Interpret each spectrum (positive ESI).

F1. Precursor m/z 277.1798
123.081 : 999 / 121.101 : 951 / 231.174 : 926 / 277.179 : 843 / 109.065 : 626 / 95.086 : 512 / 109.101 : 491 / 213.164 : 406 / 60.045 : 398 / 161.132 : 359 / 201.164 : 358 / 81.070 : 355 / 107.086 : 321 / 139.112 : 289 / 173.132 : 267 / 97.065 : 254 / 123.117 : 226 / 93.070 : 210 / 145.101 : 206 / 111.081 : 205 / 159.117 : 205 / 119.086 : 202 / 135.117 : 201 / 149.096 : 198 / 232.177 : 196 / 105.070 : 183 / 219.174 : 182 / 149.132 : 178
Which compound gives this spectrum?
Fragments: 231.174 C16H23O+, 123.081 C8H11O+. Composition C17H25O3+; not identified further. Estimated probability 1.00. Elutes at 358 s.
Possible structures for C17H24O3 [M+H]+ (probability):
- 13-Keto-8(14)-Podocarpen-18-oic acid, CC1(C(=O)O)CCCC2(C)C3CCC(=O)C=C3CCC12, p=0.25
- none of these, p=0.75

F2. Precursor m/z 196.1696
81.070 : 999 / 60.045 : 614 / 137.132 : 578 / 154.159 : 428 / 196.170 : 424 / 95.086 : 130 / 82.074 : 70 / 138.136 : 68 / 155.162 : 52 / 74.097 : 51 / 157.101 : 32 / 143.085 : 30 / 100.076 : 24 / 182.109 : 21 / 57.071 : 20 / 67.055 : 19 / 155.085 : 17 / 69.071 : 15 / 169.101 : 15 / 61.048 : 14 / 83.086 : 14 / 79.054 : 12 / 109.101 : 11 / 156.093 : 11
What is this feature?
Ion C12H22NO+, likely [M+H]+ of C12H21NO; structure open. Estimated probability 0.97. Elutes at 366 s.
Possible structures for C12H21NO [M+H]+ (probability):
- N-(2,3,3-trimethyl-2-bicyclo[2.2.1]heptanyl)acetamide, CC(=O)NC1(C)C2CCC(C2)C1(C)C, p=0.33
- N-[2-(4-methylcyclohex-3-en-1-yl)propan-2-yl]acetamide, CC(=O)NC(C)(C)C1CC=C(C)CC1, p=0.07
- N-(1,3,3-trimethyl-2-bicyclo[2.2.1]heptanyl)acetamide, CC(=O)NC1C2(C)CCC(C2)C1(C)C, p=0.05
- N-(1,7,7-trimethyl-2-bicyclo[2.2.1]heptanyl)acetamide, CC(=O)NC1CC2CCC1(C)C2(C)C, p=0.05
- CC(=O)NC12CCC(C1)C(C)(C)C2C, p=0.04
- none of these, p=0.46

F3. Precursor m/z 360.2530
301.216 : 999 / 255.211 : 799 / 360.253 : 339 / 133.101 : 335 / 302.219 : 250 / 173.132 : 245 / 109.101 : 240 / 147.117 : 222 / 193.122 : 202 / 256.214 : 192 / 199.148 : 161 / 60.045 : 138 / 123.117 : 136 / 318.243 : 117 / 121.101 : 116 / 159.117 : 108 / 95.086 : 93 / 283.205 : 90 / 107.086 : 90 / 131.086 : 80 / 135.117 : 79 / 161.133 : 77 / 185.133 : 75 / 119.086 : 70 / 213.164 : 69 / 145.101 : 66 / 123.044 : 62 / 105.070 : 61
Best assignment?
Fragment formulas: 301.216 C20H29O2+, 255.211 C19H27+, 193.122 C12H17O2+, 109.101 C8H13+. Composition C22H34NO3+; not identified further. Class: Prenol lipids. Estimated probability 1.00. Elutes at 365 s.

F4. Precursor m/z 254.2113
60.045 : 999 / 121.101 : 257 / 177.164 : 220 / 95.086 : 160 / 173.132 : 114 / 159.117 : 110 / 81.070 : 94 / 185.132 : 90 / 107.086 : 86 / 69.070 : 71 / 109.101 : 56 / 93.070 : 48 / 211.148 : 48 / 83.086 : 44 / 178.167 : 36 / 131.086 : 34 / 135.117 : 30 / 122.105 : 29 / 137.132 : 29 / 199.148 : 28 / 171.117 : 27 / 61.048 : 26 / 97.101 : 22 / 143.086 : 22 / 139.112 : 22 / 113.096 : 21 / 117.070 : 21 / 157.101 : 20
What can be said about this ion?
Composition C15H28NO2+; not identified further. Estimated probability 1.00. Elutes at 356 s.

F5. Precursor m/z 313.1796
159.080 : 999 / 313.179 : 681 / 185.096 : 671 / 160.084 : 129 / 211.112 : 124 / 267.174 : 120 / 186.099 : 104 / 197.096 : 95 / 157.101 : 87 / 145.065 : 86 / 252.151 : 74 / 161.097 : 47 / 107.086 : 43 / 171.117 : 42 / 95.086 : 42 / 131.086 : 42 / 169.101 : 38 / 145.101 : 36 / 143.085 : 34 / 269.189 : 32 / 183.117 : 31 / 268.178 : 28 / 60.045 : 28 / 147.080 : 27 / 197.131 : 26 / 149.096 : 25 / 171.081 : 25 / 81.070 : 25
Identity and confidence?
Fragments: 185.096 C13H13O+, 159.080 C11H11O+. Composition C20H25O3+; not identified further. Class: Prenol lipids. Estimated probability 1.00. Elutes at 358 s.

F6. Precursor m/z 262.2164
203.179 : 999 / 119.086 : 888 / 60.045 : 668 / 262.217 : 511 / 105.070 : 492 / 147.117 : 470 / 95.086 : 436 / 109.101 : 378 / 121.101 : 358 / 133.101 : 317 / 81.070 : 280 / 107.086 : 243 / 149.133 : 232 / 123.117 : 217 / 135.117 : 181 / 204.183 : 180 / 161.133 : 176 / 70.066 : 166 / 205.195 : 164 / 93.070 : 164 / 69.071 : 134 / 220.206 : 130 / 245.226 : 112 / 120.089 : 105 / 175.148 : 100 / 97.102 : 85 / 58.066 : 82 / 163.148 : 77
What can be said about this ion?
Composition C17H28NO+; not identified further. Estimated probability 0.99. Elutes at 357 s.

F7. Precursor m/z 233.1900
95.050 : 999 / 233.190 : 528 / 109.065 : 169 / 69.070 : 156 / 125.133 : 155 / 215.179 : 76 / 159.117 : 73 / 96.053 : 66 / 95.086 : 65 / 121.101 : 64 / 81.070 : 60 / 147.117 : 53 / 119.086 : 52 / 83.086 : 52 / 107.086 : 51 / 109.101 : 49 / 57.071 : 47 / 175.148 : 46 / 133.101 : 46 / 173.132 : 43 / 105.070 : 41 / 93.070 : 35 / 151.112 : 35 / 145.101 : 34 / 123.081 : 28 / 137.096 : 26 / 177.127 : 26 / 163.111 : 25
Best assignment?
Main product ions: 109.065 C7H9O+, 95.050 C6H7O+, 69.070 C5H9+. Composition C16H25O+; not identified further. Estimated probability 1.00. Elutes at 362 s.

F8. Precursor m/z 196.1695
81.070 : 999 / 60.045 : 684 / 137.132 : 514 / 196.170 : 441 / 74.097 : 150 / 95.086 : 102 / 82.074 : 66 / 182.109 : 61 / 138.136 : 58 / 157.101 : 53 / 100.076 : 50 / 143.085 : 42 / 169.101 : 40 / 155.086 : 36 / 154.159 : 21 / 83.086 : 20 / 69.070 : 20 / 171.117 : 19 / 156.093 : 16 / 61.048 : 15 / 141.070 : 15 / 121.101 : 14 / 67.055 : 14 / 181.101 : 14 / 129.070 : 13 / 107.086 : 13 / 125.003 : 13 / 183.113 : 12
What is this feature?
Main product ions: 137.132 C10H17+, 81.070 C6H9+, 74.097 C4H12N+, 60.045 C2H6NO+. Ion C12H22NO+, likely [M+H]+ of C12H21NO; structure open. Estimated probability 0.98. Elutes at 360 s.
Possible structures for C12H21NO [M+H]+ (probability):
- N-(2,3,3-trimethyl-2-bicyclo[2.2.1]heptanyl)acetamide, CC(=O)NC1(C)C2CCC(C2)C1(C)C, p=0.33
- N-[2-(4-methylcyclohex-3-en-1-yl)propan-2-yl]acetamide, CC(=O)NC(C)(C)C1CC=C(C)CC1, p=0.07
- N-(1,3,3-trimethyl-2-bicyclo[2.2.1]heptanyl)acetamide, CC(=O)NC1C2(C)CCC(C2)C1(C)C, p=0.05
- N-(1,7,7-trimethyl-2-bicyclo[2.2.1]heptanyl)acetamide, CC(=O)NC1CC2CCC1(C)C2(C)C, p=0.05
- CC(=O)NC12CCC(C1)C(C)(C)C2C, p=0.04
- none of these, p=0.46

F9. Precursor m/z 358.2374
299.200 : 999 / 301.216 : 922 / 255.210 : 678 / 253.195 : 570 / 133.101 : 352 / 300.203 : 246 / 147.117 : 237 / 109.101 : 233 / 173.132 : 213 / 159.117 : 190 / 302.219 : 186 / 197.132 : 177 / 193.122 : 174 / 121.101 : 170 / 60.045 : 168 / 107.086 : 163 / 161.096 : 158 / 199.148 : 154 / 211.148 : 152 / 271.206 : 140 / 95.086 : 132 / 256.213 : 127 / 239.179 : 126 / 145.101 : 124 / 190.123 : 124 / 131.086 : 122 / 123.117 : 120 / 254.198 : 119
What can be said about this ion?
Composition C22H32NO3+; not identified further. Estimated probability 0.99. Elutes at 366 s.

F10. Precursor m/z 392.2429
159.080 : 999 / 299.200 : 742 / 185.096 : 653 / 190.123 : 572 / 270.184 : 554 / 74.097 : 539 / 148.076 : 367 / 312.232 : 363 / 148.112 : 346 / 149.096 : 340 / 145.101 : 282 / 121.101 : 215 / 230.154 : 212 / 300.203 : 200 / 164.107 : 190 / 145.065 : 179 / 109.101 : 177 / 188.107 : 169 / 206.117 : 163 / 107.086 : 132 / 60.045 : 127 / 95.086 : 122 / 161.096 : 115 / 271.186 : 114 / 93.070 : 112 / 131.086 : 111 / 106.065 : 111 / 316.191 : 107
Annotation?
Assigned ions: 299.200 C20H27O2+, 185.096 C13H13O+, 159.080 C11H11O+. Composition C22H34NO5+; not identified further. Estimated probability 0.98. Elutes at 364 s.

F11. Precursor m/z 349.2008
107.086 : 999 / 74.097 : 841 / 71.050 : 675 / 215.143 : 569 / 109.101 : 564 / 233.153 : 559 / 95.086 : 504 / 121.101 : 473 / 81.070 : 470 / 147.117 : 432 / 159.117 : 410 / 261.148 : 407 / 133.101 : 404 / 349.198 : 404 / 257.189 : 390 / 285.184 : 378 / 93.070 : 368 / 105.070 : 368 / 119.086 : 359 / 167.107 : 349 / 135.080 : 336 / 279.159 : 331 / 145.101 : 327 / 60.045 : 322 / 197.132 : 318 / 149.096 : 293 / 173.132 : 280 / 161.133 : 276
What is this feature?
Peaks explained: 233.153 C15H21O2+, 215.143 C15H19O+, 109.101 C8H13+, 107.086 C8H11+, 95.086 C7H11+, 71.050 C4H7O+. Composition C20H29O5+; not identified further. Estimated probability 1.00. Elutes at 360 s.

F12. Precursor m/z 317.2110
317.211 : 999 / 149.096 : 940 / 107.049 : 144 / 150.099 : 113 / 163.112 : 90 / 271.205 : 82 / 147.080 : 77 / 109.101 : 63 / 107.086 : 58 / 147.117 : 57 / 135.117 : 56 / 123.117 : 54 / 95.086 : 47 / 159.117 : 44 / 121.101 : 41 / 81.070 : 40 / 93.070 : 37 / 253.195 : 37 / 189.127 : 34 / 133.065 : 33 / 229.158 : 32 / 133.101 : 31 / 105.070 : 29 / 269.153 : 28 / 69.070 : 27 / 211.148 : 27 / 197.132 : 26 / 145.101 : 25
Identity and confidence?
Composition C20H29O3+; not identified further. Class: Prenol lipids. Estimated probability 1.00. Elutes at 365 s.

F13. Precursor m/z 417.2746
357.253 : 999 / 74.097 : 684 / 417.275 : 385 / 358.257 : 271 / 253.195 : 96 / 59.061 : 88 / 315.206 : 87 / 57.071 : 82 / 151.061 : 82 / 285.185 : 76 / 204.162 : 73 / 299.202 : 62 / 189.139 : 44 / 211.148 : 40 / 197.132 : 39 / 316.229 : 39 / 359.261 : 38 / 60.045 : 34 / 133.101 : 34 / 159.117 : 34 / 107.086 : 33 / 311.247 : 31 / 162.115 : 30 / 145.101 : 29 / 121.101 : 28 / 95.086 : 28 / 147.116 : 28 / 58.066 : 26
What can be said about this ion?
Composition C24H37N2O4+; not identified further. This ion alone may not settle the call. Estimated probability 0.94. Elutes at 365 s.

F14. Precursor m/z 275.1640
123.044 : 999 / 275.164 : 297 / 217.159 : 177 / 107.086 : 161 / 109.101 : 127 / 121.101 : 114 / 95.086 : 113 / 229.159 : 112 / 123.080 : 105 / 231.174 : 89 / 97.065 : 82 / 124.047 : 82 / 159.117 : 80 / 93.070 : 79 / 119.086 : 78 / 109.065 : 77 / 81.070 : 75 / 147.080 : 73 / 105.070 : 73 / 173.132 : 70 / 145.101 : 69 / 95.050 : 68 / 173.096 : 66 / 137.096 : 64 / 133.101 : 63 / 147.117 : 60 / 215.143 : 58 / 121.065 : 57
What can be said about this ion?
Peaks explained: 229.159 C16H21O+, 217.159 C15H21O+, 123.044 C7H7O2+, 109.101 C8H13+, 107.086 C8H11+, 95.086 C7H11+. Composition C17H23O3+; not identified further. Estimated probability 0.99. Elutes at 366 s.

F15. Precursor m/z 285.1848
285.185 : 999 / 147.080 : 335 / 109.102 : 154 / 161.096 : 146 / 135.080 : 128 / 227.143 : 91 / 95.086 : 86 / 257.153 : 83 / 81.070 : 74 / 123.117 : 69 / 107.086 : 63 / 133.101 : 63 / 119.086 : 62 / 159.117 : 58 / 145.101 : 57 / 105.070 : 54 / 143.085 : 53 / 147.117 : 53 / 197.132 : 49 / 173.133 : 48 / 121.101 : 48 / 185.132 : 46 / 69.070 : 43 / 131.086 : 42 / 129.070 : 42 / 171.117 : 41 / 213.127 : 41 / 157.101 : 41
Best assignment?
Composition C19H25O2+; not identified further. Possibly formed in the source. Estimated probability 0.99. Elutes at 365 s.

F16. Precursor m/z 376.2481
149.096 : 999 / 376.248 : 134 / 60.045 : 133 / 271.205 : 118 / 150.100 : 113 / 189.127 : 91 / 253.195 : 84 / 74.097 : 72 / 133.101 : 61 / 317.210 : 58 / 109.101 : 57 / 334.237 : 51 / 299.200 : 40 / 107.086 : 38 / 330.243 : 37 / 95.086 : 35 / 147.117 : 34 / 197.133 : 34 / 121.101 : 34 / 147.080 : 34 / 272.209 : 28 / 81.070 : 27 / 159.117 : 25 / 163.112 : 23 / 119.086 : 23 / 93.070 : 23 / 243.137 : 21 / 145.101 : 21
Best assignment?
Composition C22H34NO4+; not identified further. Class: Prenol lipids. Estimated probability 0.99. Elutes at 358 s.

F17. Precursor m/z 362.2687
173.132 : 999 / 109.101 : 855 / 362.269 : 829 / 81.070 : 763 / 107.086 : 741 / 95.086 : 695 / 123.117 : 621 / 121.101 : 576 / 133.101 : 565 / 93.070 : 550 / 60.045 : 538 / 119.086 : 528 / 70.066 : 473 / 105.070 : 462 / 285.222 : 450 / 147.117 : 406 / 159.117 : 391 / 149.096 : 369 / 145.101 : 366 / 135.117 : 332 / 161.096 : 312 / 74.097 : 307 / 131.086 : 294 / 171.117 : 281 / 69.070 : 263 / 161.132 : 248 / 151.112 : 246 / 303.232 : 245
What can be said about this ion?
Main product ions: 109.101 C8H13+, 107.086 C8H11+, 81.070 C6H9+. Composition C22H36NO3+; not identified further. Estimated probability 1.00. Elutes at 359 s.

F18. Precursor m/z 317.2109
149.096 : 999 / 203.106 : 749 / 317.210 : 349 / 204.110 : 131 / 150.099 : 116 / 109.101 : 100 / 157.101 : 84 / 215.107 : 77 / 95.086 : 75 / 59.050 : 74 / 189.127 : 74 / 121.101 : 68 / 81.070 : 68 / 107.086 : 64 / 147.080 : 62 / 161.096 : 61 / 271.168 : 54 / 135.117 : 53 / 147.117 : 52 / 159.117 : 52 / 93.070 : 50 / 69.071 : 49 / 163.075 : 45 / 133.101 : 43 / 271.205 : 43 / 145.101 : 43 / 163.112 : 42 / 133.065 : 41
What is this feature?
Composition C20H29O3+; not identified further. Estimated probability 1.00. Elutes at 358 s.

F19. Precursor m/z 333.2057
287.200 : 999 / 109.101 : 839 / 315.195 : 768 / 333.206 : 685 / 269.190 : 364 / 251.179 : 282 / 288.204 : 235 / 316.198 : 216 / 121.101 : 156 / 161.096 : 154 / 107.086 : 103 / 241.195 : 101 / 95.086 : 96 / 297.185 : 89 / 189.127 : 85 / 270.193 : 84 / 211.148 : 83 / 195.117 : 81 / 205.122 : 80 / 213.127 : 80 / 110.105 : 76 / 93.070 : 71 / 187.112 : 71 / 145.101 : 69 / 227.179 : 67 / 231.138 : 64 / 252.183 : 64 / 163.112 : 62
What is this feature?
Ion C20H29O4+, likely [M+H]+ of C20H28O4; structure open. Estimated probability 0.92. Elutes at 361 s.

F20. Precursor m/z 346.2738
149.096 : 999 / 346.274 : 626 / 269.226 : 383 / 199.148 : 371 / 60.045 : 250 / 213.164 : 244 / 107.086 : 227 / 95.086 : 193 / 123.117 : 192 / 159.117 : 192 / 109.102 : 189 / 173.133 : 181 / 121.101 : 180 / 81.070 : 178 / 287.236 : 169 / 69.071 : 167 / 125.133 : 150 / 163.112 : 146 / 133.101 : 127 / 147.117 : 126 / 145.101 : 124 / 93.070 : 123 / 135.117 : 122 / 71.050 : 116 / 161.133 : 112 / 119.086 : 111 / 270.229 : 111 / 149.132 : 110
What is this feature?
Peaks explained: 269.226 C20H29+, 199.148 C15H19+, 149.096 C10H13O+. Composition C22H36NO2+; not identified further. Estimated probability 0.99. Elutes at 366 s.

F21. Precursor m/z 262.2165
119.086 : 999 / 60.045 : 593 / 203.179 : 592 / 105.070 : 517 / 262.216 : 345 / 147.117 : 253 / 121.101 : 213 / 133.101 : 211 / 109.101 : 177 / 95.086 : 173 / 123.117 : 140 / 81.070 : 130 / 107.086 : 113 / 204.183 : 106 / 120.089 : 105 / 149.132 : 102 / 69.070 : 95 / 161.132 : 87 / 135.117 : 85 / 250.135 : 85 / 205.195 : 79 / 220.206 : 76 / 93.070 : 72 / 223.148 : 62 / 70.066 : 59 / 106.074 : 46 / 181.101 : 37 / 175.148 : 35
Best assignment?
Fragments: 203.179 C15H23+, 119.086 C9H11+, 60.045 C2H6NO+. Composition C17H28NO+; not identified further. Estimated probability 0.99. Elutes at 363 s.

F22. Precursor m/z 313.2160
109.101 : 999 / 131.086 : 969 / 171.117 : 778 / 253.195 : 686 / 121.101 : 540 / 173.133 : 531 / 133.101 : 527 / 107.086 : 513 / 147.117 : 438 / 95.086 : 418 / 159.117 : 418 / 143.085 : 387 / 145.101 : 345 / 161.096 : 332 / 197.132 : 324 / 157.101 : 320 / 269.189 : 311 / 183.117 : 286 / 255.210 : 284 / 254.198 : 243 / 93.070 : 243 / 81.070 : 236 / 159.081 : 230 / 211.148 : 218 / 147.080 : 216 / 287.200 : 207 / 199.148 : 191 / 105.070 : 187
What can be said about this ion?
Composition C21H29O2+; not identified further. Estimated probability 1.00. Elutes at 363 s.

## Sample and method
Source given for the study: environmental samples
Mass spectrometer: Q Exactive HF
Preparation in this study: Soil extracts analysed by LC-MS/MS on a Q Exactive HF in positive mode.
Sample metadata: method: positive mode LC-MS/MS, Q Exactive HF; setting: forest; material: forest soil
Study: Tuebingen Forest Soil Meta-Metabolome
Keywords: Soil, Meta-Metabolome
Repository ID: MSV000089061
